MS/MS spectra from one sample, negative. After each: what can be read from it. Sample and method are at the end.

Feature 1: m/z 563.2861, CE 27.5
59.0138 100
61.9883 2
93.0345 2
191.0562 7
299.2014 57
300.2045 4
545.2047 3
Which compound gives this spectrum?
Ion formula C30H43O10-; adduct and structure open.
Peak formulas, by exact mass: 59.0138 C2H3O2-; 191.0562 C7H11O6-; 299.2014 C20H27O2-

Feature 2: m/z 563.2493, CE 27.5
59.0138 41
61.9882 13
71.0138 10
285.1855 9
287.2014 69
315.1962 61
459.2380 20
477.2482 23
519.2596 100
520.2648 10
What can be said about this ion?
Ion formula C29H39O11-; adduct and structure open.
Peak formulas, by exact mass: 59.0138 C2H3O2-; 71.0138 C3H3O2-; 287.2014 C19H27O2-; 519.2596 C28H39O9- (CO2 lost)

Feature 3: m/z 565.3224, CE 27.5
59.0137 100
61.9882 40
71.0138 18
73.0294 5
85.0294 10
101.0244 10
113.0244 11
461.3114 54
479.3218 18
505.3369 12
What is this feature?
Ion formula C27H49O12-; adduct and structure open.
Peak formulas, by exact mass: 59.0137 C2H3O2-; 71.0138 C3H3O2-; 73.0294 C3H5O2-; 85.0294 C4H5O2-; 101.0244 C4H5O3-; 113.0244 C5H5O3-

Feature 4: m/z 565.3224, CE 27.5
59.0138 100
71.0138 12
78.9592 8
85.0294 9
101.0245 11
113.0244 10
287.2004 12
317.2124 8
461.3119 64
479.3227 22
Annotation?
Ion C27H49O12-, likely [M-H]- of C27H50O12; structure open.
Peak formulas, by exact mass: 59.0138 C2H3O2-; 71.0138 C3H3O2-; 85.0294 C4H5O2-; 101.0245 C4H5O3-; 113.0244 C5H5O3-; 461.3119 C24H45O8-; 479.3227 C24H47O9- (C3H2O3 lost)

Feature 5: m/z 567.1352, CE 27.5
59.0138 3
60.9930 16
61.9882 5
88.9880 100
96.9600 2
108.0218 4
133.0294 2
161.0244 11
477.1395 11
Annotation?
Ion formula C25H27O15-; adduct and structure open.
Peak formulas, by exact mass: 60.9930 CHO3-; 88.9880 C2HO4-; 161.0244 C9H5O3-

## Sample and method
Organism listed for the study: Forsythia viridissima
MS platform: Q Exactive
Project: Reference metabolome of Forsythia viridissima, several tissues, redundant spectra removed
